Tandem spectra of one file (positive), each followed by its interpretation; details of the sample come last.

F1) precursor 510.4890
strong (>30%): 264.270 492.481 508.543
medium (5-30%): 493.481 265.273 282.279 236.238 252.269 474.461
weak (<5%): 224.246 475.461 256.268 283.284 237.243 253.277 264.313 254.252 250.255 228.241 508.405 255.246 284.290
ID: Peaks explained: 492.481 C32H62NO2+, 282.279 C18H36NO+, 264.270 C18H34N+, 236.238 C16H30N+. [M+H]+ of Cer 18:1;O2/14:0, C32H63NO3 (rule-based lipid annotation). Double-bond positions are not determined. It comes off at 13.0 min.

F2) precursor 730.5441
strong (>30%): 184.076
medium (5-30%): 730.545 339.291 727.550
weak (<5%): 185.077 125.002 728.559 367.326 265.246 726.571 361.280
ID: Level 3: PC 32:2 | C40H76NO8P | [M+H]+. Sum composition; the individual chains are not resolved. It comes off at 13.1 min.

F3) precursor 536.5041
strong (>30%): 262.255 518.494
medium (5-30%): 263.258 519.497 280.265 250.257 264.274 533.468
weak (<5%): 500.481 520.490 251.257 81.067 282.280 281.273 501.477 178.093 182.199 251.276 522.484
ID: Peaks explained: 518.494 C34H64NO2+, 280.265 C18H34NO+, 262.255 C18H32N+. Ion C34H66NO3+, likely [M+H]+ of C34H65NO3; structure open. Class: Sphingolipids. Estimated probability 0.98. It comes off at 13.1 min.

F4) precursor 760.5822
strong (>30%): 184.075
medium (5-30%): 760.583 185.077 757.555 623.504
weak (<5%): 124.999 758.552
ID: Ion C42H83NO8P+, likely [M+H]+ of C42H82NO8P; structure open. Class: Glycerophospholipids. Estimated probability 0.97. It comes off at 13.1 min.

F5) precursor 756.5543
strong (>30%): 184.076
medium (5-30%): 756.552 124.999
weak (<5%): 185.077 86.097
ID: [M+H]+ of PC 34:3, C42H78NO8P (rule-based lipid annotation). Sum composition; the individual chains are not resolved. It comes off at 13.2 min.

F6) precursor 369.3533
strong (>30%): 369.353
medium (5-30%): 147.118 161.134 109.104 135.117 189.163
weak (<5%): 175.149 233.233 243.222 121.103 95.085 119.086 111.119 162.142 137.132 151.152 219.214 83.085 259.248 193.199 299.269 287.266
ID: Main product ions: 161.134 C12H17+, 147.118 C11H15+. Best ion formula, uncertain: C27H45+. Estimated probability 0.83. It comes off at 13.2 min.

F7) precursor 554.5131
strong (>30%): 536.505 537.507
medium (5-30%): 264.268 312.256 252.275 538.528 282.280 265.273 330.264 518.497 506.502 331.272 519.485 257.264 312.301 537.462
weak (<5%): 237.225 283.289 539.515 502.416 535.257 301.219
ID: Ion C34H68NO4+, likely [M+H]+ of C34H67NO4; structure open. Estimated probability 0.90. It comes off at 13.4 min.

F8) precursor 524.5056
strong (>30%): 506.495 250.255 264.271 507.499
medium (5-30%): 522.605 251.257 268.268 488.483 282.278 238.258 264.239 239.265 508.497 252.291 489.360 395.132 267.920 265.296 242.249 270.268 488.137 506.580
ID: Main product ions: 506.495 C33H64NO2+, 264.271 C18H34N+, 250.255 C17H32N+. Cer 33:1;O2, C33H65NO3, [M+H]+; ceramide by its class-specific fragments. It comes off at 13.5 min.

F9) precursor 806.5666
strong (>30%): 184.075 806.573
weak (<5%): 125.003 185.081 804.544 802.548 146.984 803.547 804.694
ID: Ion C46H81NO8P+, likely [M+H]+ of C46H80NO8P; structure open. Estimated probability 0.91. It comes off at 13.6 min.

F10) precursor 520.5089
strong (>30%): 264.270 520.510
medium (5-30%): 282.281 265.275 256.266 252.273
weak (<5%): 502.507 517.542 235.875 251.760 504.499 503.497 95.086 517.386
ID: Assigned ions: 502.507 C34H64NO+, 282.281 C18H36NO+, 264.270 C18H34N+, 256.266 C16H34NO+. Ion formula C34H66NO2+; adduct and structure open. Estimated probability 1.00. It comes off at 13.8 min.

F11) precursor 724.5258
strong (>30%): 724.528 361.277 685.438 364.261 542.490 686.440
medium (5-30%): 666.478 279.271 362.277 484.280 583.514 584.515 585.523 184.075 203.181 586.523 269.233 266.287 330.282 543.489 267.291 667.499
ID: Peaks explained: 584.515 C35H71NO3P+, 583.514 C39H67O3+, 484.280 C25H43NO6P+, 361.277 C23H37O3+, 279.271 C19H35O+, 203.181 C15H23+. Ion formula C41H75NO7P+; adduct and structure open. Estimated probability 0.99. It comes off at 14.6 min.

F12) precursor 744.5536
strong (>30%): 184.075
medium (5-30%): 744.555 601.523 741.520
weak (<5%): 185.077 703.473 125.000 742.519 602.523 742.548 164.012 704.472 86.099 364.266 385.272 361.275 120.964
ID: Ion formula C41H79NO8P+; adduct and structure open. Estimated probability 0.99. It comes off at 14.6 min.

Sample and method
Sample origin: Mus musculus
MS platform: maXis
Preparation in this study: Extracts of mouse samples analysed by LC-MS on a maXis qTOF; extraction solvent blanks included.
Genotype: Cd8a knockout
Model: MUP-uPA
Title: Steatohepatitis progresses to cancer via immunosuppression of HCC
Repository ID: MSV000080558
